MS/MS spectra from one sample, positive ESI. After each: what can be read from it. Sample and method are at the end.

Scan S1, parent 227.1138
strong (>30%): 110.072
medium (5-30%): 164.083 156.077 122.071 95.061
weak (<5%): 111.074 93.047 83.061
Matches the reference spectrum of Carnosine. Formula C9H14N4O3, ion [M+H]+, structure NCCC(O)=NC(Cc1cnc[nH]1)C(=O)O. RT 0.2 min.

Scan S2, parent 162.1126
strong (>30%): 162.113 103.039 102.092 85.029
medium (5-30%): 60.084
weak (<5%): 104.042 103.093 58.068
The ion is C7H16NO3+. (p = 1.00). RT 0.2 min.

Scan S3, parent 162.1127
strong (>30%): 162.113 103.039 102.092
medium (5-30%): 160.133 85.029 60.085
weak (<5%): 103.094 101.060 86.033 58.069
The ion is C7H16NO3+. (p = 1.00). RT 0.3 min.

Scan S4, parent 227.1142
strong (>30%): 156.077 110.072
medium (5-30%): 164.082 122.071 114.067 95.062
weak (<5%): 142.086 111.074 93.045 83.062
Marker ions: 110.072 histidine immonium. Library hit: Carnosine; C9H14N4O3; [M+H]+; NCCC(O)=NC(Cc1cnc[nH]1)C(=O)O. RT 0.3 min.

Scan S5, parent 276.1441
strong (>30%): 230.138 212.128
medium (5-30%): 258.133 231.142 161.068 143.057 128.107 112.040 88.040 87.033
The ion is C12H22NO6+. Likely class: Carboxylic acids and derivatives. (p = 1.00). RT 0.4 min.

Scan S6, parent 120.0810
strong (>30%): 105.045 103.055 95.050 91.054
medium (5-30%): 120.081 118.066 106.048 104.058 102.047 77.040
Assigned ions: 103.055 C8H7+, 91.054 C7H7+, 77.040 C6H5+. The ion is C8H10N+. May be an in-source fragment. (p = 1.00). RT 0.5 min.

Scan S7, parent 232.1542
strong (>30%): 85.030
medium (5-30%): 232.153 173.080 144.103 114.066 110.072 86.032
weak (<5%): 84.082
acylcarnitine; CAR 4:0; C11H21NO4; [M+H]+. RT 0.6 min.

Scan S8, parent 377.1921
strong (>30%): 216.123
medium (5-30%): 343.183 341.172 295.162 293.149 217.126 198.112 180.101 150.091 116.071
Likely formula C16H28N2O8 ([M+H]+, ion C16H29N2O8+). Likely class: Carboxylic acids and derivatives. (p = 0.98). RT 0.6 min.
Possible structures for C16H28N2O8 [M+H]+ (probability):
0.14 CC(C)C(NCC(=O)C(O)C(O)C(O)CO)C(=O)N1CCCC1C(=O)O (in silico)
0.86 none of these

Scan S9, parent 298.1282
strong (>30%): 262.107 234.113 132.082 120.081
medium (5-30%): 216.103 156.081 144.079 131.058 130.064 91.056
Main product ions: 262.107 C14H16NO4+, 234.113 C13H16NO3+. Likely formula C14H19NO6 ([M+H]+, ion C14H20NO6+). Likely class: Carboxylic acids and derivatives. (p = 0.99). RT 0.6 min.
Possible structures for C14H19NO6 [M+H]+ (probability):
0.28 O=C(O)C(Cc1ccccc1)NCC1(O)OCC(O)C1O
0.05 O=CC(NC(Cc1ccccc1)C(=O)O)C(O)C(O)CO (in silico)
0.03 O=C(O)C(Cc1ccccc1)N=CC(O)C(O)C(O)CO (in silico)
0.64 none of these

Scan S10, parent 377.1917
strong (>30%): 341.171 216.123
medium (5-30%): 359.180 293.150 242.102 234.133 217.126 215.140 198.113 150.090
Assigned ions: 341.171 C16H25N2O6+, 293.150 C15H21N2O4+, 216.123 C10H18NO4+. Likely formula C16H28N2O8 ([M+H]+, ion C16H29N2O8+). Likely class: Carboxylic acids and derivatives. (p = 1.00). RT 0.6 min.
Possible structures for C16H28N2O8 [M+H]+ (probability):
0.14 CC(C)C(NCC(=O)C(O)C(O)C(O)CO)C(=O)N1CCCC1C(=O)O (in silico)
0.86 none of these

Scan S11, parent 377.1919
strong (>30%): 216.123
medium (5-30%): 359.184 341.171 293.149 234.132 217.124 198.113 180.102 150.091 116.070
Fragment formulas: 341.171 C16H25N2O6+, 293.149 C15H21N2O4+, 216.123 C10H18NO4+, 198.113 C10H16NO3+, 150.091 C9H12NO+, 116.070 C5H10NO2+. Likely formula C16H28N2O8 ([M+H]+, ion C16H29N2O8+). Likely class: Carboxylic acids and derivatives. (p = 0.99). RT 0.6 min.
Possible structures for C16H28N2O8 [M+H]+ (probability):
0.14 CC(C)C(NCC(=O)C(O)C(O)C(O)CO)C(=O)N1CCCC1C(=O)O (in silico)
0.86 none of these

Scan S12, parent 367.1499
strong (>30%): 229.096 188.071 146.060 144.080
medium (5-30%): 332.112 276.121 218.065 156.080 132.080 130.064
C17H22N2O7, [M+H]+: 1-beta-D-Glucopyranosyl-L-tryptophan or an isomer (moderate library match). NC(Cc1cn(C2OC(CO)C(O)C(O)C2O)c2ccccc12)C(=O)O. Class: Nucleosides, nucleotides, and analogues / Nucleoside and nucleotide analogues. RT 0.8 min.

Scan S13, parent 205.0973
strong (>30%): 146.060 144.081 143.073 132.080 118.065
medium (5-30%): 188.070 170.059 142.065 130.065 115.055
Fragment formulas: 146.060 C9H8NO+, 144.081 C10H10N+, 118.065 C8H8N+. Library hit: Tryptophan; C11H12N2O2; [M+H]+; NC(Cc1c[nH]c2ccccc12)C(=O)O. RT 0.8 min.

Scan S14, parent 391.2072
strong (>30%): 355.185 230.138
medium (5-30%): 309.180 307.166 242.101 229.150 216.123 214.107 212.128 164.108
Likely formula C17H30N2O8 ([M+H]+, ion C17H31N2O8+). Likely class: Carboxylic acids and derivatives. (p = 0.91). RT 0.9 min.
Possible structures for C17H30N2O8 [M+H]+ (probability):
0.17 CC(C)CC(NCC(=O)C(O)C(O)C(O)CO)C(=O)N1CCCC1C(=O)O (in silico)
0.03 CCC(C)C(NCC(=O)C(O)C(O)C(O)CO)C(=O)N1CCCC1C(=O)O (in silico)
0.80 none of these

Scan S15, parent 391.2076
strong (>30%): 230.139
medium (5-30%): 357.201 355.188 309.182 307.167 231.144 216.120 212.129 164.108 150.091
Assigned ions: 355.188 C17H27N2O6+, 307.167 C16H23N2O4+, 230.139 C11H20NO4+, 212.129 C11H18NO3+. Likely formula C17H30N2O8 ([M+H]+, ion C17H31N2O8+). (p = 0.91). RT 0.9 min.
Possible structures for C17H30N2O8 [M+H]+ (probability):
0.17 CC(C)CC(NCC(=O)C(O)C(O)C(O)CO)C(=O)N1CCCC1C(=O)O (in silico)
0.03 CCC(C)C(NCC(=O)C(O)C(O)C(O)CO)C(=O)N1CCCC1C(=O)O (in silico)
0.80 none of these

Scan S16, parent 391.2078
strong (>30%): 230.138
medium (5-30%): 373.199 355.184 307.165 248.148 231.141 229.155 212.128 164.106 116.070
Likely formula C17H30N2O8 ([M+H]+, ion C17H31N2O8+). Likely class: Carboxylic acids and derivatives. (p = 0.94). RT 1.1 min.
Possible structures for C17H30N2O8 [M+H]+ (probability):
0.17 CC(C)CC(NCC(=O)C(O)C(O)C(O)CO)C(=O)N1CCCC1C(=O)O (in silico)
0.03 CCC(C)C(NCC(=O)C(O)C(O)C(O)CO)C(=O)N1CCCC1C(=O)O (in silico)
0.80 none of these

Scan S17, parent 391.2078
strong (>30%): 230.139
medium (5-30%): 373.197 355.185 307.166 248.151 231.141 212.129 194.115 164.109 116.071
Likely formula C17H30N2O8 ([M+H]+, ion C17H31N2O8+). Likely class: Carboxylic acids and derivatives. (p = 0.94). RT 1.7 min.
Possible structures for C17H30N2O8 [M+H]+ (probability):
0.17 CC(C)CC(NCC(=O)C(O)C(O)C(O)CO)C(=O)N1CCCC1C(=O)O (in silico)
0.03 CCC(C)C(NCC(=O)C(O)C(O)C(O)CO)C(=O)N1CCCC1C(=O)O (in silico)
0.80 none of these

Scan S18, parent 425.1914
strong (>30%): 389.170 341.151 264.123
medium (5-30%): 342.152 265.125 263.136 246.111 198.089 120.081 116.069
Likely formula C20H28N2O8 ([M+H]+, ion C20H29N2O8+). Likely class: Carboxylic acids and derivatives. (p = 0.99). RT 3.1 min.
Possible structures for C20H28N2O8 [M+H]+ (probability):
0.19 O=C(CNC(Cc1ccccc1)C(=O)N1CCCC1C(=O)O)C(O)C(O)C(O)CO (in silico)
0.04 O=C(O)C1CCCN1C(=O)C(Cc1ccccc1)NCC1(O)OC(CO)C(O)C1O (in silico)
0.77 none of these

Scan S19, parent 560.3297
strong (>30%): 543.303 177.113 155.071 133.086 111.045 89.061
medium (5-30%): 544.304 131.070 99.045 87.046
Fragment formulas: 543.303 C24H47O13+, 177.113 C8H17O4+, 155.071 C8H11O3+, 111.045 C6H7O2+, 99.045 C5H7O2+, 89.061 C4H9O2+. Likely formula C24H46O13 ([M+NH4]+, ion C24H50NO13+). (p = 0.97). RT 3.7 min.

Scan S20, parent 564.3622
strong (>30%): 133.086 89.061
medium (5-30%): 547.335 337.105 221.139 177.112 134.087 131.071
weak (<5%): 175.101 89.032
Peaks explained: 547.335 C24H51O13+, 221.139 C10H21O5+, 177.112 C8H17O4+, 89.061 C4H9O2+. Level 3: C24H50O13 | [M+NH4]+ | dodecaethylene glycol or isomer | C(COCCO)OCCOCCOCCOCCOCCOCCOCCOCCOCCOCCO. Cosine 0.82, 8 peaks. RT 3.8 min.

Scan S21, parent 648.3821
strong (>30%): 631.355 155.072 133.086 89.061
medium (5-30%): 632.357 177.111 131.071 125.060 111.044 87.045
Likely formula C28H54O15 ([M+NH4]+, ion C28H58NO15+). (p = 0.93). RT 3.9 min.
Possible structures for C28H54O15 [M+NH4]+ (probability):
0.08 OCCOCCOCCOCCOCCOCCOC1COC2C(OCCOCCOCCOCCOCCO)COC12 (in silico)
0.05 O=C(O)CCCCC(=O)OCCOCCOCCOCCOCCOCCOCCOCCOCCOCCOCCO
0.87 none of these

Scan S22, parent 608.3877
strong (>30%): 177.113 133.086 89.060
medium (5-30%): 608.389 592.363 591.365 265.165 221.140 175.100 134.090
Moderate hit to HO-PEG13-OH, OCCOCCOCCOCCOCCOCCOCCOCCOCCOCCOCCOCCOCCO; C26H54O14 as [M+NH4]+. The formula is firmer than the structure. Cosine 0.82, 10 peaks. RT 3.9 min.

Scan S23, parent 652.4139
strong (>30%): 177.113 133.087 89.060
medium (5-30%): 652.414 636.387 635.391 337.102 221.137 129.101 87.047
The ion is C28H62NO15+. Likely class: Organooxygen compounds. (p = 1.00). RT 4.0 min.

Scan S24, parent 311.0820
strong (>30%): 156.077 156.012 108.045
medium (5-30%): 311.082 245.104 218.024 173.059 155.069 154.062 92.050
The ion is C12H15N4O4S+. Likely class: Benzene and substituted derivatives. (p = 1.00). RT 4.4 min.

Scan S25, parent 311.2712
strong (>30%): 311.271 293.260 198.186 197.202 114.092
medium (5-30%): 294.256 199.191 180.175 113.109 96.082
Fragment formulas: 293.260 C18H33N2O+, 198.186 C12H24NO+, 114.092 C6H12NO+. The ion is C18H35N2O2+. (p = 0.97). RT 5.3 min.
Possible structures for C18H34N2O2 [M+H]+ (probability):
0.43 1,8-diazacycloicosane-2,9-dione, O=C1CCCCCCCCCCCNC(=O)CCCCCN1
0.57 none of these

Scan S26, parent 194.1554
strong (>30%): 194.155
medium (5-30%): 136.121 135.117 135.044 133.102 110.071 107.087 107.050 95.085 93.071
Main product ions: 135.117 C10H15+, 107.087 C8H11+, 107.050 C7H7O+, 93.071 C7H9+. The ion is C12H20NO+. (p = 0.98). RT 5.3 min.
Possible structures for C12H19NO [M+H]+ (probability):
0.21 N-(1-adamantyl)acetamide, CC(=O)NC12CC3CC(CC(C3)C1)C2
0.08 2-(1-adamantyl)acetamide, NC(=O)CC12CC3CC(CC(C3)C1)C2
0.06 N-methyladamantane-1-carboxamide, CNC(=O)C12CC3CC(CC(C3)C1)C2
0.65 none of these

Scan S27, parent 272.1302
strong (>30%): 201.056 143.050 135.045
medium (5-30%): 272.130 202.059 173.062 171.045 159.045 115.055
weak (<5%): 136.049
Peaks explained: 201.056 C12H9O3+, 135.045 C8H7O2+. Neutral formula C16H17NO3 ([M+H]+); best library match Piperyline, SMILES O=C(C=CC=Cc1ccc2c(c1)OCO2)N1CCCC1. RT 5.6 min.

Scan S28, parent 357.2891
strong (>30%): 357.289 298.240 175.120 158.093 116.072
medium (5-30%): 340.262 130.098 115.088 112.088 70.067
Assigned ions: 340.262 C18H34N3O3+, 298.240 C17H32NO3+, 175.120 C6H15N4O2+, 158.093 C6H12N3O2+, 116.072 C5H10NO2+, 112.088 C5H10N3+. Putatively Arg-C12:0 (C18H36N4O3, [M+H]+): C(CCCCCCC)CCCC(=O)NC(CCCN=C(N)N)C(=O)O The spectrum does not place double bonds or branches. Class: Carboxylic acids and derivatives. RT 5.6 min.

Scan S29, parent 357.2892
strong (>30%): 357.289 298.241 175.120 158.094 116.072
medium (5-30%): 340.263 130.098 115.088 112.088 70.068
Fragments: 298.241 C17H32NO3+, 175.120 C6H15N4O2+, 158.094 C6H12N3O2+, 116.072 C5H10NO2+. C18H36N4O3, seen as [M+H]+. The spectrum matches Arg-C12:0, CCCCCCCCCCCC(=O)NC(CCCN=C(N)N)C(=O)O (MSI level 2). Branching and double-bond position are not determined by this spectrum. RT 5.7 min.

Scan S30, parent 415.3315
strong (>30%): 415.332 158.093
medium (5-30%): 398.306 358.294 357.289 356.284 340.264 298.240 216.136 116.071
Assigned ions: 357.289 C18H37N4O3+, 158.093 C6H12N3O2+. Likely formula C21H42N4O4 ([M+H]+, ion C21H43N4O4+). Likely class: Carboxylic acids and derivatives. (p = 0.97). RT 5.8 min.

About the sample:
Source given for the study: food metagenome
MS platform: maXis
Method: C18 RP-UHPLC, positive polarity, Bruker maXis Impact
Extract: ethanol
Data set: GFOP - Food - Plate5 meat
